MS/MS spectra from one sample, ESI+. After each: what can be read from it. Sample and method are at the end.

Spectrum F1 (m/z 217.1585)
58.9635=4; 85.9226=5; 93.0700=5 C7H9+ loss of C8H12O; 94.1148=6; 95.0853=9 C7H11+ loss of C8H10O; 105.0698=7 C8H9+ loss of C7H12O; 107.0854=29 C8H11+ loss of C7H10O; 109.0645=6 C7H9O+ loss of C8H12; 109.1013=9 C8H13+ loss of C7H8O; 111.0802=23 C7H11O+ loss of C8H10; 119.0853=36 C9H11+ loss of C6H10O; 121.1012=11 C9H13+ loss of C6H8O; 133.1016=18 C10H13+ loss of C5H8O; 135.1165=6 C10H15+ loss of C5H6O; 143.0856=8 C11H11+ loss of C4H10O; 147.1168=20 C11H15+ loss of C4H6O; 157.1014=20 C12H13+ loss of C3H8O; 159.1177=20 C12H15+ loss of C3H6O; 161.0962=8 C11H13O+ loss of C4H8; 171.1171=20 C13H15+ loss of C2H6O; 175.1489=6 C13H19+ loss of C2H2O; 176.1629=6; 189.1269=6 C13H17O+ loss of C2H4; 189.1637=7 C14H21+ loss of CO; 199.1478=36 C15H19+ loss of H2O; 212.8831=5; 217.1588=100 C15H21O+ precursor
Interpretation: The ion is C15H21O+. Likely class: Prenol lipids. Estimated probability 1.00. Elutes at 4.6 min.

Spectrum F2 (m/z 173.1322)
90.9033=2; 105.0695=3 C8H9+ loss of C5H8; 115.9148=1; 117.0698=3 C9H9+ loss of C4H8; 119.0853=2 C9H11+ loss of C4H6; 131.0855=48 C10H11+ loss of C3H6; 145.1011=17 C11H13+ loss of C2H4; 150.0139=2; 158.1088=8 C12H14+•; 173.1325=100 C13H17+ precursor
Interpretation: The ion is C13H17+. Estimated probability 1.00. Elutes at 4.6 min.

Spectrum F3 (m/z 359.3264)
72.0810=47 C4H10N+; 81.0700=8 C6H9+; 95.0854=10 C7H11+; 119.0856=6 C9H11+; 123.1165=6 C9H15+; 149.0498=7; 187.9808=6; 282.1081=6; 302.3345=6; 324.2894=100 C20H38NO2+ loss of H2O + NH3; 341.3156=91 C20H41N2O2+ loss of H2O; 342.3137=7; 359.3254=66 C20H43N2O3+ precursor
Interpretation: C20H43N2O3+; most likely C20H42N2O3 as [M+H]+. No structure assigned. Estimated probability 0.96. Elutes at 4.7 min.
Chance of each structure for C20H42N2O3 [M+H]+: NCCCCNC(=O)CCCCCCCCC(O)CCCCCCO (in silico): 9%; NCCCCNC(=O)CCCCCCCC(O)CCCCCCCO (in silico): 7%; other: 84%

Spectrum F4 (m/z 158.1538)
57.0703=12 C4H9+ loss of C5H11NO; 102.0913=45 C5H12NO+ loss of C4H8; 103.0948=1; 116.1071=1; 117.0698=1; 131.0854=1; 143.0852=1; 144.0932=1; 158.1540=100 C9H20NO+ precursor
Interpretation: C9H20NO+; most likely C9H19NO as [M+H]+. No structure assigned. Estimated probability 0.98. Elutes at 4.6 min.

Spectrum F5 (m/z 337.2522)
66.0199=5; 77.9055=5; 81.0699=6 C6H9+; 95.0855=8 C7H11+; 107.0856=5 C8H11+; 121.1011=8 C9H13+; 123.0804=12 C8H11O+; 123.1165=7 C9H15+; 159.1170=12 C12H15+ loss of C12H18O; 209.1320=28 C16H17+ loss of C8H16O; 241.1599=8; 251.7725=6; 293.2208=5; 319.2435=36 C24H31+ loss of H2O; 319.9367=5; 337.2517=100 C24H33O+ precursor
Interpretation: Best ion formula, uncertain: C24H33O+. Estimated probability 0.84. Elutes at 4.6 min.

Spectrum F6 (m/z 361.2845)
67.0545=26 C5H7+; 69.0701=9 C5H9+; 70.0654=4 C4H8N+; 72.0810=75 C4H10N+; 79.0544=4 C6H7+; 81.0700=21 C6H9+; 95.0853=8 C7H11+; 109.1011=10 C8H13+; 123.1166=10 C9H15+; 129.0697=6 C10H9+; 131.0855=4 C10H11+; 135.0802=7 C9H11O+; 143.0853=3 C11H11+; 147.0804=22 C10H11O+; 149.0590=3 C9H9O2+; 151.0756=12 C9H11O2+; 157.1012=6 C12H13+; 161.0960=8 C11H13O+; 163.0750=12 C10H11O2+ loss of C12H26N2; 171.1171=7 C13H15+ loss of C9H22N2O2; 175.0755=19 C11H11O2+ loss of C11H26N2; 175.1118=10 C12H15O+ loss of C10H22N2O; 185.0959=6 C13H13O+ loss of C9H24N2O; 185.1322=3 C14H17+ loss of C8H20N2O2; 189.0909=7 C12H13O2+ loss of C10H24N2; 194.1178=3 C11H16NO2+ loss of C11H21N; 199.1120=6; 206.1166=4 C12H16NO2+ loss of C10H21N; 227.1795=13 C17H23+ loss of C5H14N2O2; 245.1895=22 C17H25O+ loss of C5H12N2O; 255.1735=15; 273.1841=21 C18H25O2+ loss of C4H12N2; 290.2123=14 C18H28NO2+ loss of C4H9N; 344.2584=57 C22H34NO2+ loss of NH3; 345.2608=4; 361.2849=100 C22H37N2O2+ precursor
Interpretation: The ion is C22H37N2O2+. Estimated probability 0.99. Elutes at 4.6 min.

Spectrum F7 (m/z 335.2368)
64.9097=2; 81.0699=3 C6H9+; 95.0856=5 C7H11+; 107.0858=4 C8H11+; 113.1507=3; 119.0859=5 C9H11+; 145.1015=4 C11H13+ loss of C13H18O; 157.1012=4 C12H13+ loss of C12H18O; 159.1173=3 C12H15+ loss of C12H16O; 169.1021=4 C13H13+ loss of C11H18O; 189.1637=3 C14H21+ loss of C10H10O; 198.0269=3; 209.1324=19 C16H17+ loss of C8H14O; 211.1486=13 C16H19+ loss of C8H12O; 223.1484=6 C17H19+ loss of C7H12O; 225.1639=6 C17H21+ loss of C7H10O; 227.1429=7 C16H19O+ loss of C8H12; 235.1484=3 C18H19+ loss of C6H12O; 261.1641=4 C20H21+ loss of C4H10O; 271.2104=3; 277.1937=5; 317.2258=24 C24H29+ loss of H2O; 335.2365=100 C24H31O+ precursor
Interpretation: The ion is C24H31O+. Likely class: Steroids and steroid derivatives. Estimated probability 0.99. Elutes at 4.6 min.

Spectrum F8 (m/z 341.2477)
81.0699=6 C6H9+; 84.0413=3; 95.0854=6 C7H11+; 105.0705=4 C8H9+; 107.0859=6 C8H11+; 119.0852=4 C9H11+; 135.1166=4 C10H15+; 147.1165=5 C11H15+ loss of C12H18O2; 157.1007=4 C12H13+ loss of C11H20O2; 159.1172=16 C12H15+ loss of C11H18O2; 171.1166=7 C13H15+ loss of C10H18O2; 173.1333=4 C13H17+ loss of C10H16O2; 175.1469=4; 185.1322=5 C14H17+ loss of C9H16O2; 195.1205=4; 197.1317=5 C15H17+ loss of C8H16O2; 211.1147=3; 213.1282=5 C15H17O+ loss of C8H16O; 213.1638=4 C16H21+ loss of C7H12O2; 225.1624=3; 279.2091=4; 281.2247=11; 292.1813=3; 300.1949=13; 305.2296=4; 323.2362=5 C23H31O+ loss of H2O; 341.2477=100 C23H33O2+ precursor
Interpretation: The ion is C23H33O2+. Likely class: Steroids and steroid derivatives. Estimated probability 1.00. Elutes at 4.6 min.
Chance of each structure for C23H36O4 [M+H-2H2O]+: Nor-3k, 7a-COOH, CC(CC(=O)O)C1CCC2C3C(O)CC4CC(=O)CCC4(C)C3CCC12C: 37%; CC(CC(=O)O)C1CCC2C3C=CC4CC(O)CCC4(C)C3CC(O)C12C: 4%; other: 59%

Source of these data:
Source: Mus musculus
Mass spectrometer: Q Exactive
Preparation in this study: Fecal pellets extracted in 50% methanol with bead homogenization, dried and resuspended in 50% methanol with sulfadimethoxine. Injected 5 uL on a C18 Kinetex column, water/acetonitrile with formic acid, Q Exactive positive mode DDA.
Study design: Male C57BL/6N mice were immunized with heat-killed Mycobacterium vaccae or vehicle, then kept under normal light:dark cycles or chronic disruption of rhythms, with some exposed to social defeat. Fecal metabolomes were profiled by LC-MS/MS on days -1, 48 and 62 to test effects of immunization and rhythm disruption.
Time: day -1
Setting: normal light:dark cycle
Treatment: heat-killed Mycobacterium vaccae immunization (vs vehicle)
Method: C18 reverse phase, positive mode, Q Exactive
Material: feces
Strain: C57BL/6N
Social defeat: SHC
Latitude and longitude as deposited: 40.10 N, 107.25 W
Dataset: ONR Primary - Stool
